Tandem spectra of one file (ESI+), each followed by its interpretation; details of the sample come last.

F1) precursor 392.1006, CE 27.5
#1 (144.048 999) "C6H10NOS+"
#2 (126.037 369) "C6H8NS+"
#3 (392.101 197) "C15H22NO9S+ (precursor)"
#4 (85.029 128) "C4H5O2+"
#5 (69.034 85) "C4H5O+"
#6 (306.100 76) "C12H20NO6S+"
#7 (127.038 72)
#8 (81.034 69) "C5H5O+"
#9 (99.027 68) "C5H7S+"
#10 (109.029 55) "C6H5O2+"
#11 (65.039 48) "C5H5+"
#12 (97.029 43) "C5H5O2+"
#13 (98.006 42) "C4H4NS+"
#14 (68.050 36)
#15 (85.011 32)
#16 (113.029 32)
#17 (70.066 27)
#18 (87.008 27)
#19 (103.039 25)
#20 (145.050 24)
#21 (186.058 24)
#22 (99.044 23)
#23 (149.024 21)
#24 (73.029 20)
ID: C15H22NO9S+ fits the precursor and fragments; [M+H]+ of C15H21NO9S. Structure not assigned.

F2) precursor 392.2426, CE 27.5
#1 (392.243 999) "C22H34NO5+ (precursor)"
#2 (202.122 277) "C13H16NO+"
#3 (162.091 202) "C10H12NO+"
#4 (374.232 200)
#5 (94.066 169) "C6H8N+"
#6 (148.075 161) "C9H10NO+"
#7 (55.055 148) "C4H7+"
#8 (356.221 148)
#9 (87.045 117) "C4H7O2+"
#10 (286.180 102)
#11 (222.149 99) "C13H20NO2+"
#12 (97.102 97) "C7H13+"
#13 (180.102 77) "C10H14NO2+"
#14 (332.185 66)
#15 (83.086 62) "C6H11+"
#16 (350.195 56)
#17 (134.096 54) "C9H12N+"
#18 (150.092 51) "C9H12NO+"
#19 (136.112 49) "C9H14N+"
#20 (302.174 47)
#21 (81.071 46) "C6H9+"
#22 (79.055 45) "C6H7+"
#23 (107.086 44) "C8H11+"
#24 (125.096 41) "C8H13O+"
#25 (120.081 38) "C8H10N+"
#26 (268.169 37)
#27 (188.107 35) "C12H14NO+"
#28 (204.138 34) "C13H18NO+"
ID: The ion is C22H34NO5+.

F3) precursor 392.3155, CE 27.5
#1 (86.097 999) "C5H12N+"
#2 (132.102 638) "C6H14NO2+"
#3 (155.010 147)
#4 (81.071 91) "C6H9+"
#5 (95.086 89) "C7H11+"
#6 (98.985 88)
#7 (67.055 84) "C5H7+"
#8 (93.070 75) "C7H9+"
#9 (57.071 60) "C4H9+"
#10 (79.055 59) "C6H7+"
#11 (261.221 54) "C18H29O+"
#12 (107.086 53) "C8H11+"
#13 (121.101 49) "C9H13+"
#14 (346.311 45) "C23H40NO+"
#15 (91.055 38)
#16 (71.086 37)
#17 (392.316 37) "C24H42NO3+ (precursor)"
#18 (69.071 36)
#19 (135.117 32)
#20 (83.086 29)
#21 (109.101 28)
#22 (243.211 25)
#23 (105.071 23)
#24 (55.055 22)
#25 (133.101 22)
#26 (131.086 20)
ID: Ion C24H42NO3+, likely [M+H]+ of C24H41NO3; structure open.

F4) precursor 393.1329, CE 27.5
#1 (365.138 999) "C22H21O5+"
#2 (393.133 382) "C23H21O6+ (precursor)"
#3 (191.070 209) "C11H11O3+"
#4 (335.091 102)
#5 (147.044 70) "C9H7O2+"
#6 (333.111 49)
#7 (349.106 48)
#8 (366.141 47)
#9 (347.091 45)
#10 (350.114 38)
#11 (321.112 36)
#12 (347.125 34)
#13 (303.064 32)
#14 (257.081 31) "C15H13O4+"
#15 (361.107 30) "C22H17O5+"
#16 (173.060 29) "C11H9O2+"
#17 (176.046 27)
#18 (307.096 26)
#19 (319.097 25) "C20H15O4+"
#20 (362.115 25)
#21 (70.024 24)
#22 (199.074 24)
#23 (187.038 21)
#24 (318.088 21)
ID: Tephrosin, C23H22O7, [M+H-H2O]+, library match (level 2). SMILES COc1cc2c(cc1OC)C1(O)C(=O)c3ccc4c(c3OC1CO2)C=CC(C)(C)O4 Alternative with the same formula: [IIN-based: Match] (C=C(C)C1Cc2c(ccc3c2OC2COc4cc(OC)c(OC)cc4C2(O)C3=O)O1).

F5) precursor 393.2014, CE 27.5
#1 (375.191 999) "C20H27N2O5+"
#2 (229.122 851) "C15H17O2+"
#3 (201.127 595) "C14H17O+"
#4 (135.080 433) "C9H11O+"
#5 (129.066 430) "C5H9N2O2+"
#6 (163.075 349) "C10H11O2+"
#7 (187.112 322) "C13H15O+"
#8 (186.104 319) "C13H14O+•"
#9 (107.086 267) "C8H11+"
#10 (79.055 266) "C6H7+"
#11 (107.049 247) "C7H7O+"
#12 (247.133 232) "C15H19O3+"
#13 (83.050 226) "C5H7O+"
#14 (173.133 215) "C13H17+"
#15 (121.065 201) "C8H9O+"
#16 (358.164 185)
#17 (159.117 175) "C12H15+"
#18 (84.045 173) "C4H6NO+"
#19 (172.088 148) "C12H12O+•"
#20 (116.050 146) "C8H6N+"
#21 (83.061 134) "C4H7N2+"
#22 (147.076 130) "C5H11N2O3+"
#23 (131.085 124) "C10H11+"
#24 (173.096 115) "C12H13O+"
#25 (91.055 114) "C7H7+"
#26 (130.050 114) "C5H8NO3+"
#27 (93.070 109) "C7H9+"
#28 (85.029 108) "C4H5O2+"
ID: Ion C20H29N2O6+, likely [M+H]+ of C20H28N2O6; structure open.
Structure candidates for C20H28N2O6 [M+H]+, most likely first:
  CC(C=CC1(O)C(C)=CC(=O)CC1(C)C)=CC(=O)NC(CCC(N)=O)C(=O)O: 0.44
  not listed: 0.56

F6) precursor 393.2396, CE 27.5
#1 (155.010 999) "C3H8O5P+"
#2 (98.985 606) "H4O4P+"
#3 (57.071 371) "C4H9+"
#4 (71.086 262) "C5H11+"
#5 (95.086 237) "C7H11+"
#6 (81.070 143) "C6H9+"
#7 (85.102 143) "C6H13+"
#8 (83.086 121) "C6H11+"
#9 (67.055 114) "C5H7+"
#10 (109.102 101) "C8H13+"
#11 (55.055 74) "C4H7+"
#12 (239.237 72) "C16H31O+"
#13 (69.071 62) "C5H9+"
#14 (57.034 55) "C3H5O+"
#15 (123.117 50) "C9H15+"
#16 (97.102 47) "C7H13+"
#17 (116.995 20)
ID: The ion is C19H38O6P+.
Structure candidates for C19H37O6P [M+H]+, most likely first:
  CPA(16:0/0:0), CCCCCCCCCCCCCCCC(=O)OCC1COP(=O)(O)O1: 0.30
  not listed: 0.70

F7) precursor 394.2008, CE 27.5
#1 (394.201 999) "C24H28NO4+ (precursor)"
#2 (229.122 564) "C15H17O2+"
#3 (187.112 408) "C13H15O+"
#4 (201.127 323) "C14H17O+"
#5 (186.104 245) "C13H14O+•"
#6 (159.117 188) "C12H15+"
#7 (172.088 129) "C12H12O+•"
#8 (173.132 125) "C13H17+"
#9 (173.096 120) "C12H13O+"
#10 (91.055 116) "C7H7+"
#11 (69.034 112) "C4H5O+"
#12 (109.029 105) "C6H5O2+"
#13 (348.195 104)
#14 (131.085 101) "C10H11+"
#15 (158.109 87) "C12H14+•"
#16 (143.085 78) "C11H11+"
#17 (211.112 74) "C15H15O+"
#18 (119.086 73) "C9H11+"
#19 (159.081 70) "C11H11O+"
#20 (171.081 68) "C12H11O+"
#21 (105.070 67) "C8H9+"
#22 (121.065 67) "C8H9O+"
#23 (145.101 67) "C11H13+"
#24 (95.049 59) "C6H7O+"
#25 (93.070 58) "C7H9+"
#26 (196.088 57) "C14H12O+•"
#27 (79.055 52) "C6H7+"
#28 (81.070 52) "C6H9+"
ID: The ion is C24H28NO4+.

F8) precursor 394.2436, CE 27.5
#1 (179.143 999) "C12H19O+"
#2 (161.132 782) "C12H17+"
#3 (95.086 644) "C7H11+"
#4 (81.070 538) "C6H9+"
#5 (197.153 373) "C12H21O2+"
#6 (85.029 319) "C4H5O2+"
#7 (119.086 265) "C9H11+"
#8 (133.101 264) "C10H13+"
#9 (69.071 233) "C5H9+"
#10 (105.070 230) "C8H9+"
#11 (91.055 226) "C7H7+"
#12 (93.070 219) "C7H9+"
#13 (67.055 203) "C5H7+"
#14 (135.117 202) "C10H15+"
#15 (70.066 161)
#16 (137.132 159) "C10H17+"
#17 (55.055 147) "C4H7+"
#18 (83.086 136) "C6H11+"
#19 (81.034 131) "C5H5O+"
#20 (79.055 124) "C6H7+"
#21 (69.034 122) "C4H5O+"
#22 (97.065 121) "C6H9O+"
#23 (121.101 119) "C9H13+"
#24 (205.013 114)
#25 (72.081 91)
#26 (97.029 91) "C5H5O2+"
#27 (71.050 90) "C4H7O+"
#28 (107.086 87) "C8H11+"
ID: Ion C18H36NO8+, likely [M+NH4]+ of C18H32O8; structure open.

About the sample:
Source given for the study: Passiflora edulis
Instrument: Q Exactive
Project: Reference metabolome of Passiflora edulis, several tissues, redundant spectra removed
